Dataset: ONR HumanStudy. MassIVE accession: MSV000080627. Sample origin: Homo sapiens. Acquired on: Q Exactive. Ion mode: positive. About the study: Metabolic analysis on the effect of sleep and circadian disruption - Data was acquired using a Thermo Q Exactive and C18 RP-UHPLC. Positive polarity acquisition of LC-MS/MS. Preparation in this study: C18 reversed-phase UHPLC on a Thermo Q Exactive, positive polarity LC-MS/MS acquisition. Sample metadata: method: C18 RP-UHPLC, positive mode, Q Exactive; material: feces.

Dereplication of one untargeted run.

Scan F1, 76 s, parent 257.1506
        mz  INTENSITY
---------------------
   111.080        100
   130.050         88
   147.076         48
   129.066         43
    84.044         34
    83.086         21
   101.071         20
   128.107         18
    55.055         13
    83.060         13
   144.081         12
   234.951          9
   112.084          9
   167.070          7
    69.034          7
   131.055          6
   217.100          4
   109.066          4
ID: Composition C12H21N2O4+; not identified further. Likely class: Carboxylic acids and derivatives.
Fragment ions: 55.055 C4H7+; 69.034 C4H5O+; 83.060 C4H7N2+; 83.086 C6H11+; 84.044 C4H6NO+; 101.071 C4H9N2O+; 109.066 C7H9O+; 111.080 C7H11O+; 128.107 C7H14NO+; 129.066 C5H9N2O2+; 130.050 C5H8NO3+; 144.081 C10H10N+; 147.076 C5H11N2O3+; 167.070 C9H11O3+ (loss of C3H10N2O)

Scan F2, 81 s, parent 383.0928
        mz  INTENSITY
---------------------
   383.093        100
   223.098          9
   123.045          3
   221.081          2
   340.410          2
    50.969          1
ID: No confident match or formula.

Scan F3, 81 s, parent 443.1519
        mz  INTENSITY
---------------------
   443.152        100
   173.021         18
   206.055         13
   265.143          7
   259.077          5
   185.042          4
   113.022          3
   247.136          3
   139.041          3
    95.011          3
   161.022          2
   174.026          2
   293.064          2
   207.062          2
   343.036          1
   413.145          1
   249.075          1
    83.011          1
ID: C18H28NaO11+; most likely C18H28O11 as [M+Na]+. No structure assigned.
Fragment ions: 83.011 C2H4NaO2+; 95.011 C3H4NaO2+; 113.022 C3H6NaO3+; 161.022 C9H5O3+; 173.021 C8H6NaO3+; 185.042 C6H10NaO5+; 206.055 C9H11NaO4+•; 207.062 C9H12NaO4+; 259.077 C9H16NaO7+; 293.064 C12H14NaO7+; 443.152 C18H28NaO11+ (precursor)

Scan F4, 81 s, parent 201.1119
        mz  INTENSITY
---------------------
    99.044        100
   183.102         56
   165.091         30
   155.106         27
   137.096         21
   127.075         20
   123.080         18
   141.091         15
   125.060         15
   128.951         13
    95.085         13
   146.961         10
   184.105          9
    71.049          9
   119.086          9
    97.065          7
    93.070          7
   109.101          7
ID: Composition C10H17O4+; not identified further.
Fragment ions: 71.049 C4H7O+; 93.070 C7H9+; 95.085 C7H11+; 97.065 C6H9O+; 99.044 C5H7O2+; 109.101 C8H13+ (loss of C2H4O4); 119.086 C9H11+ (loss of CH6O4); 125.060 C7H9O2+ (loss of C3H8O2); 127.075 C7H11O2+ (loss of C3H6O2); 137.096 C9H13O+ (loss of CH2O2 + H2O); 141.091 C8H13O2+ (loss of C2H4O2); 155.106 C9H15O2+ (loss of CH2O2); 165.091 C10H13O2+ (loss of 2 H2O); 183.102 C10H15O3+ (loss of H2O)

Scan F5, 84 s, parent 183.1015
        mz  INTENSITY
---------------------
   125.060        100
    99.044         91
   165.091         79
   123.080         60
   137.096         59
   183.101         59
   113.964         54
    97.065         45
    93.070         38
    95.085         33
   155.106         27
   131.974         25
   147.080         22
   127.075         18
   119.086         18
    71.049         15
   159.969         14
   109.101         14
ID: Composition C10H15O3+; not identified further. Possibly formed in the source.
Fragment ions: 71.049 C4H7O+; 93.070 C7H9+ (loss of C3H6O3); 95.085 C7H11+ (loss of C3H4O3); 97.065 C6H9O+ (loss of C4H6O2); 99.044 C5H7O2+ (loss of C5H8O); 109.101 C8H13+ (loss of C2H2O3); 119.086 C9H11+ (loss of CH2O2 + H2O); 125.060 C7H9O2+ (loss of C3H6O); 127.075 C7H11O2+ (loss of C3H4O); 137.096 C9H13O+ (loss of CH2O2); 147.080 C10H11O+ (loss of 2 H2O); 155.106 C9H15O2+ (loss of CO); 165.091 C10H13O2+ (loss of H2O); 183.101 C10H15O3+ (precursor)

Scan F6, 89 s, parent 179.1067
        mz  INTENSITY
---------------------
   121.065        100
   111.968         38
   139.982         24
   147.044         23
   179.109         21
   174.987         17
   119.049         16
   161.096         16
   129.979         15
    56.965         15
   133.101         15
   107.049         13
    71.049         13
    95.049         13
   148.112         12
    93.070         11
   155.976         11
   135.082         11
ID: Composition C11H15O2+; not identified further. Possibly formed in the source.
Fragment ions: 71.049 C4H7O+; 93.070 C7H9+ (loss of C4H6O2); 95.049 C6H7O+ (loss of C5H8O); 107.049 C7H7O+ (loss of C4H8O); 119.049 C8H7O+ (loss of C3H8O); 121.065 C8H9O+ (loss of C3H6O); 133.101 C10H13+ (loss of CH2O2); 161.096 C11H13O+ (loss of H2O)

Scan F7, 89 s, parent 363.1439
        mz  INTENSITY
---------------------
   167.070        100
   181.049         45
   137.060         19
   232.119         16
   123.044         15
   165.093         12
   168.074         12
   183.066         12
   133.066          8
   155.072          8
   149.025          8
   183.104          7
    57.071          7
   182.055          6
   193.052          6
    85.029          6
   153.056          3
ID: C19H23O7+; most likely C19H22O7 as [M+H]+. No structure assigned.
Fragment ions: 57.071 C4H9+; 85.029 C4H5O2+; 123.044 C7H7O2+; 137.060 C8H9O2+; 167.070 C9H11O3+; 181.049 C9H9O4+; 183.066 C9H11O4+

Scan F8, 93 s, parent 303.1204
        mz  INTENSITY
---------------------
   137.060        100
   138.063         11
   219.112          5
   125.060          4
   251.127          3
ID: C17H19O5+; most likely C17H18O5 as [M+H]+. No structure assigned.
Fragment ions: 125.060 C7H9O2+; 137.060 C8H9O2+

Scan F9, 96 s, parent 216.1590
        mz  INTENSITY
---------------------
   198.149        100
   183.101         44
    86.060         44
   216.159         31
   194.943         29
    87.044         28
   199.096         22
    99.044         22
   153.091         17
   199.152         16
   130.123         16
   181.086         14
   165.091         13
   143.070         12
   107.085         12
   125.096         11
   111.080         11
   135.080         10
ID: C11H22NO3+; most likely C11H21NO3 as [M+H]+. No structure assigned.
Fragment ions: 86.060 C4H8NO+; 87.044 C4H7O2+; 99.044 C5H7O2+; 107.085 C8H11+; 111.080 C7H11O+; 130.123 C7H16NO+ (loss of C4H6O2); 135.080 C9H11O+ (loss of C2H11NO2); 143.070 C7H11O3+ (loss of C4H11N); 153.091 C9H13O2+ (loss of C2H9NO); 198.149 C11H20NO2+ (loss of H2O); 216.159 C11H22NO3+ (precursor)

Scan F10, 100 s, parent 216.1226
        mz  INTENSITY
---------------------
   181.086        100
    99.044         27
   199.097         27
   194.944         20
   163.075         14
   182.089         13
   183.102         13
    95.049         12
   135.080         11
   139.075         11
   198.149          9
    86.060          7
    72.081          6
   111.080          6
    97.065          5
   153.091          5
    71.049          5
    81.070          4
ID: C10H18NO4+; most likely C10H14O4 as [M+NH4]+. No structure assigned.
Structure candidates for C10H14O4 [M+NH4]+, most likely first: 1-(2-methyl-5-oxooxolan-2-yl)pentane-1,4-dione, CC(=O)CCC(=O)C1(C)CCC(=O)O1 15%; 5-methyl-5-[(5-oxooxolan-2-yl)methyl]oxolan-2-one, CC1(CC2CCC(=O)O2)CCC(=O)O1 3%; none of these 82%
Fragment ions: 71.049 C4H7O+; 81.070 C6H9+; 95.049 C6H7O+; 97.065 C6H9O+; 99.044 C5H7O2+; 111.080 C7H11O+; 135.080 C9H11O+ (loss of CH7NO3); 139.075 C8H11O2+ (loss of C2H7NO2); 153.091 C9H13O2+ (loss of CH5NO2); 163.075 C10H11O2+ (loss of 2 H2O + NH3); 181.086 C10H13O3+ (loss of H2O + NH3); 199.097 C10H15O4+ (loss of NH3)

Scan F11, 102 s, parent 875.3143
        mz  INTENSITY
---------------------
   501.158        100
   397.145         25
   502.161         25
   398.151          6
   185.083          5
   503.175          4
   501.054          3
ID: Unassigned.

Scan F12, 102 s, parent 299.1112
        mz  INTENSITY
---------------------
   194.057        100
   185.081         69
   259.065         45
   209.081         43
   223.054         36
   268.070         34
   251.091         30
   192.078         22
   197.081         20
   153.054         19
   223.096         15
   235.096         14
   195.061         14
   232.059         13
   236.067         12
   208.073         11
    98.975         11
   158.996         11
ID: Composition C14H19O7+; not identified further.
Fragment ions: 153.054 C8H9O3+; 185.081 C9H13O4+; 192.078 C11H12O3+•; 194.057 C10H10O4+•; 197.081 C10H13O4+; 208.073 C11H12O4+•; 209.081 C11H13O4+ (loss of C3H6O3); 223.096 C12H15O4+ (loss of C2H4O3); 232.059 C9H12O7+•; 235.096 C13H15O4+ (loss of CH2O2 + H2O); 236.067 C12H12O5+•; 251.091 C13H15O5+ (loss of CH4O2)

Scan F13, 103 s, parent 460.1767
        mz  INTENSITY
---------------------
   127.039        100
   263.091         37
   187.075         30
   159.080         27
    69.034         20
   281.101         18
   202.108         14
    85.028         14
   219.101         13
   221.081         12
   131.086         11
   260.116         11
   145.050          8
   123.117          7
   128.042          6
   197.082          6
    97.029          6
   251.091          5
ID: C20H30NO11+; most likely C20H26O11 as [M+NH4]+. No structure assigned.
Fragment ions: 69.034 C4H5O+; 85.028 C4H5O2+; 97.029 C5H5O2+; 123.117 C9H15+; 127.039 C6H7O3+; 131.086 C10H11+; 145.050 C6H9O4+; 159.080 C11H11O+; 187.075 C12H11O2+; 197.082 C10H13O4+; 202.108 C9H16NO4+; 219.101 C13H15O3+; 221.081 C12H13O4+; 251.091 C13H15O5+; 263.091 C14H15O5+; 281.101 C14H17O6+

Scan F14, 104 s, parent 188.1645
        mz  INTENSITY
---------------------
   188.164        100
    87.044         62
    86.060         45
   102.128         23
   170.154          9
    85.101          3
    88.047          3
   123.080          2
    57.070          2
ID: C10H22NO2+; most likely C10H21NO2 as [M+H]+. No structure assigned. Likely class: Carboxylic acids and derivatives.
Structure candidates for C10H21NO2 [M+H]+, most likely first: 4-(hexylamino)butanoic acid, CCCCCCNCCCC(=O)O 48%; none of these 52%
Fragment ions: 85.101 C6H13+; 86.060 C4H8NO+; 87.044 C4H7O2+; 102.128 C6H16N+ (loss of C4H6O2); 170.154 C10H20NO+ (loss of H2O); 188.164 C10H22NO2+ (precursor)

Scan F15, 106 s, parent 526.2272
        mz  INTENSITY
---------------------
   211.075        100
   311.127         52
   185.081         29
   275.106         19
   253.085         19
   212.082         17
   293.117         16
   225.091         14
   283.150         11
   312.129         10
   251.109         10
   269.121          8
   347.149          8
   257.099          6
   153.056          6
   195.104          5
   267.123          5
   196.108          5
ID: C25H36NO11+; most likely C25H32O11 as [M+NH4]+. No structure assigned. Likely class: Diarylheptanoids.
Fragment ions: 185.081 C9H13O4+; 211.075 C14H11O2+; 212.082 C14H12O2+•; 225.091 C15H13O2+; 253.085 C16H13O3+; 267.123 C14H19O5+; 269.121 C10H21O8+; 275.106 C19H15O2+; 347.149 C19H23O6+

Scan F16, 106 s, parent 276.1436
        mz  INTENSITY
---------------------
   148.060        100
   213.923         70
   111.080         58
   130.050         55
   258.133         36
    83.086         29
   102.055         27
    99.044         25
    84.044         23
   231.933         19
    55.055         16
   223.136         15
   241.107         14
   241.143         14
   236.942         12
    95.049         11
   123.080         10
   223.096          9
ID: C12H22NO6+; most likely C12H21NO6 as [M+H]+. No structure assigned. Likely class: Carboxylic acids and derivatives.
Fragment ions: 55.055 C4H7+; 83.086 C6H11+; 84.044 C4H6NO+; 95.049 C6H7O+; 99.044 C5H7O2+; 102.055 C4H8NO2+; 111.080 C7H11O+; 130.050 C5H8NO3+; 148.060 C5H10NO4+; 223.096 C12H15O4+ (loss of 2 H2O + NH3); 241.107 C12H17O5+ (loss of H2O + NH3); 258.133 C12H20NO5+ (loss of H2O)

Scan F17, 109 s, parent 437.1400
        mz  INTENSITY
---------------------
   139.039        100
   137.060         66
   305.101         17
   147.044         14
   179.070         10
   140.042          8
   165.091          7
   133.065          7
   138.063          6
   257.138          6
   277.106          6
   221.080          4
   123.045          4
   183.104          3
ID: C21H25O10+; most likely C21H24O10 as [M+H]+. No structure assigned. Likely class: Flavonoids.
Fragment ions: 133.065 C9H9O+; 137.060 C8H9O2+; 139.039 C7H7O3+; 147.044 C9H7O2+; 165.091 C10H13O2+; 179.070 C10H11O3+; 221.080 C12H13O4+; 257.138 C13H21O5+; 277.106 C15H17O5+; 305.101 C16H17O6+

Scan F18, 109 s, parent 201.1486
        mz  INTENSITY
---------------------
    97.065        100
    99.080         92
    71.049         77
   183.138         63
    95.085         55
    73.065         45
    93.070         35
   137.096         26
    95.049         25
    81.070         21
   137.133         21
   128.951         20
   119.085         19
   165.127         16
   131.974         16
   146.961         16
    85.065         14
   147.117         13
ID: Composition C11H21O3+; not identified further.
Fragment ions: 71.049 C4H7O+; 73.065 C4H9O+; 81.070 C6H9+; 85.065 C5H9O+; 93.070 C7H9+; 95.049 C6H7O+; 95.085 C7H11+; 97.065 C6H9O+; 99.080 C6H11O+; 119.085 C9H11+ (loss of C2H10O3); 137.096 C9H13O+ (loss of C2H8O2); 137.133 C10H17+ (loss of CH2O2 + H2O); 147.117 C11H15+ (loss of 3 H2O); 165.127 C11H17O+ (loss of 2 H2O); 183.138 C11H19O2+ (loss of H2O)

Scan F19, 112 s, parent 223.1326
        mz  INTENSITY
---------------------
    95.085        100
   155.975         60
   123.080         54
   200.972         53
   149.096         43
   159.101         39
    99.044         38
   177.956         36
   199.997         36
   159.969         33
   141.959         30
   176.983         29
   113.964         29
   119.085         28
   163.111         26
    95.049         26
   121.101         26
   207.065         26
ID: Composition C13H19O3+; not identified further.
Structure candidates for C13H18O3 [M+H]+, most likely first: COC(=O)C12CCCCC1=CC(=O)CC2C 6%; C=C1CCCC2(C)CCC(=O)C12C(=O)OC 4%; none of these 90%
Fragment ions: 95.049 C6H7O+; 95.085 C7H11+; 99.044 C5H7O2+; 119.085 C9H11+; 121.101 C9H13+; 149.096 C10H13O+ (loss of C3H6O2); 159.101 C8H15O3+ (loss of C5H4); 163.111 C11H15O+ (loss of C2H4O2)

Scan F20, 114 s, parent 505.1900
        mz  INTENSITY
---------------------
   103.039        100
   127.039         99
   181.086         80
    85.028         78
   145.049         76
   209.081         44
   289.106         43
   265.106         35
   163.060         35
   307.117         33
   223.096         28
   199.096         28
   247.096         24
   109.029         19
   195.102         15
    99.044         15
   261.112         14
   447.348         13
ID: C22H33O13+; most likely C22H32O13 as [M+H]+. No structure assigned.
Fragment ions: 85.028 C4H5O2+; 99.044 C5H7O2+; 103.039 C4H7O3+; 109.029 C6H5O2+; 127.039 C6H7O3+; 145.049 C6H9O4+; 163.060 C6H11O5+; 181.086 C10H13O3+; 195.102 C11H15O3+; 199.096 C10H15O4+; 209.081 C11H13O4+; 223.096 C12H15O4+; 247.096 C14H15O4+; 261.112 C15H17O4+; 265.106 C14H17O5+; 307.117 C16H19O6+

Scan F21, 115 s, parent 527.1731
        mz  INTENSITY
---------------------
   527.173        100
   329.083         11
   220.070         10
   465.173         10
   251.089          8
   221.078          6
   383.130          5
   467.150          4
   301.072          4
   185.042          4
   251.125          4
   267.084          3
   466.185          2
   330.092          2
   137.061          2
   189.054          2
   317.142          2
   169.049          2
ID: C22H32NaO13+; most likely C22H32O13 as [M+Na]+. No structure assigned. Likely class: Saccharolipids.
Structure candidates for C22H32O13 [M+Na]+, most likely first: COc1cc(CCO)cc(OC)c1OC1OC(COC(=O)CC(C)(O)CC(=O)O)C(O)C(O)C1O (in silico) 10%; COc1cc(CC(O)CO)ccc1OC1OC(COC(=O)CC(C)(O)CC(=O)O)C(O)C(O)C1O (in silico) 4%; none of these 86%
Fragment ions: 169.049 C8H9O4+; 185.042 C6H10NaO5+; 189.054 C11H9O3+; 220.070 C10H13NaO4+•; 221.078 C10H14NaO4+; 251.089 C11H16NaO5+; 251.125 C12H20NaO4+; 267.084 C11H16NaO6+; 329.083 C12H18NaO9+; 383.130 C16H24NaO9+; 465.173 C21H30NaO10+ (loss of CH2O3); 467.150 C20H28NaO11+ (loss of C2H4O2); 527.173 C22H32NaO13+ (precursor)

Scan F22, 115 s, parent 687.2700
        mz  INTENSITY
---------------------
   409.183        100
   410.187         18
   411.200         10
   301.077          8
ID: No annotation.

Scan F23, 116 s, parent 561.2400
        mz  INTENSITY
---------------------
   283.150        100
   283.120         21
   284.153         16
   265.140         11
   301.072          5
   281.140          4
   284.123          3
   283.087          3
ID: Level 4: C32H33FN2O6 | [M+H]+.
Fragment ions: 283.150 C19H20FO+; 301.072 C16H13O6+

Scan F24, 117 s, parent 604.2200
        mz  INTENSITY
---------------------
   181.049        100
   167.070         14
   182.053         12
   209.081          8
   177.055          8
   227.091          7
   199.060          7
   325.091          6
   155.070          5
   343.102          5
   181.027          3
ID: C26H38NO15+; most likely C26H34O15 as [M+NH4]+. No structure assigned. Likely class: Tannins.
Structure candidates for C26H34O15 [M+NH4]+, most likely first: COc1cc(C(=O)OCC2OC(OC(CO)C(O)c3cc(OC)c(O)c(OC)c3)C(O)C(O)C2O)cc(OC)c1O 45%; COc1cc(C(=O)OCC2OC(Oc3c(OC)cc(C(O)C(O)CO)cc3OC)C(O)C(O)C2O)cc(OC)c1O (in silico) 10%; none of these 45%
Fragment ions: 155.070 C8H11O3+; 167.070 C9H11O3+; 177.055 C10H9O3+; 181.049 C9H9O4+; 199.060 C9H11O5+; 209.081 C11H13O4+; 227.091 C11H15O5+; 325.091 C15H17O8+; 343.102 C15H19O9+

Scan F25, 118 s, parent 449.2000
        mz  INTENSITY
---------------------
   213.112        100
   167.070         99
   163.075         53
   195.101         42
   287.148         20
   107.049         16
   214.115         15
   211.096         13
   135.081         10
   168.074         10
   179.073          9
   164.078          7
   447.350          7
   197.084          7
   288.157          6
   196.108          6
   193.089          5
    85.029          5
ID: C20H33O11+; most likely C20H32O11 as [M+H]+. No structure assigned.
Structure candidates for C20H32O11 [M+H]+, most likely first: COc1cc(CCCO)cc(OC)c1OC(CO)COC1OC(CO)C(O)C(O)C1O (in silico) 8%; COc1cc(OC(CO)COC2OC(CO)C(O)C(O)C2O)c(OC)cc1CCCO 4%; none of these 88%
Fragment ions: 85.029 C4H5O2+; 107.049 C7H7O+; 135.081 C9H11O+; 163.075 C10H11O2+; 167.070 C9H11O3+; 195.101 C11H15O3+; 211.096 C11H15O4+; 213.112 C11H17O4+; 287.148 C14H23O6+

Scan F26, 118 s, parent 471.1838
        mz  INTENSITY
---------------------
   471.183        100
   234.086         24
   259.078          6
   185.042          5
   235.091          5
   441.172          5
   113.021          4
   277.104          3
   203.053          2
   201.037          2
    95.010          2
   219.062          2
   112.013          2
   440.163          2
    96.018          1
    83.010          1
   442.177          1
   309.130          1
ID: C20H32NaO11+; most likely C20H32O11 as [M+Na]+. No structure assigned. Likely class: Benzene and substituted derivatives.
Structure candidates for C20H32O11 [M+Na]+, most likely first: COc1cc(CCCO)cc(OC)c1OC(CO)COC1OC(CO)C(O)C(O)C1O (in silico) 19%; COc1cc(OC(CO)COC2OC(CO)C(O)C(O)C2O)c(OC)cc1CCCO 13%; none of these 68%
Fragment ions: 83.010 C2H4NaO2+; 95.010 C3H4NaO2+; 113.021 C3H6NaO3+; 185.042 C6H10NaO5+; 201.037 C6H10NaO6+; 203.053 C6H12NaO6+; 219.062 C10H12NaO4+; 234.086 C11H15NaO4+•; 259.078 C9H16NaO7+; 277.104 C13H18NaO5+; 441.172 C19H30NaO10+ (loss of CH2O); 471.183 C20H32NaO11+ (precursor)

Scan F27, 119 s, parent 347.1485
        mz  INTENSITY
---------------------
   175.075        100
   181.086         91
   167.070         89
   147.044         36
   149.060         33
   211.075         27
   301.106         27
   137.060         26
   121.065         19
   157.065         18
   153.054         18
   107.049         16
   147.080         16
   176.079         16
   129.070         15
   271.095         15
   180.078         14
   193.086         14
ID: C19H23O6+; most likely C19H22O6 as [M+H]+. No structure assigned.
Fragment ions: 107.049 C7H7O+; 121.065 C8H9O+; 129.070 C10H9+; 137.060 C8H9O2+; 147.044 C9H7O2+; 147.080 C10H11O+; 149.060 C9H9O2+; 153.054 C8H9O3+; 157.065 C11H9O+; 167.070 C9H11O3+; 175.075 C11H11O2+; 180.078 C10H12O3+•; 181.086 C10H13O3+; 193.086 C11H13O3+; 211.075 C14H11O2+; 271.095 C16H15O4+ (loss of C3H8O2); 301.106 C17H17O5+ (loss of C2H6O)

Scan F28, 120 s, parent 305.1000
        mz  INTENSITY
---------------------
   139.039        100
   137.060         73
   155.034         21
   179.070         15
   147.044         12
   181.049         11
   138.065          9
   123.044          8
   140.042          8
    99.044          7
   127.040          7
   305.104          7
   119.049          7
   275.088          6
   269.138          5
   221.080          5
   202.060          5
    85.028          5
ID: Composition C16H17O6+; not identified further. Likely class: Flavonoids.
Fragment ions: 85.028 C4H5O2+; 99.044 C5H7O2+; 119.049 C8H7O+; 123.044 C7H7O2+; 137.060 C8H9O2+; 139.039 C7H7O3+; 147.044 C9H7O2+; 155.034 C7H7O4+; 179.070 C10H11O3+; 181.049 C9H9O4+; 221.080 C12H13O4+ (loss of C4H4O2); 305.104 C16H17O6+ (precursor)

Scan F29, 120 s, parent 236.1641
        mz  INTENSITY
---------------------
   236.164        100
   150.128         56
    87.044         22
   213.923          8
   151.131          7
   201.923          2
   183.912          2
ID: Composition C14H22NO2+; not identified further.
Fragment ions: 87.044 C4H7O2+; 150.128 C10H16N+ (loss of C4H6O2); 236.164 C14H22NO2+ (precursor)
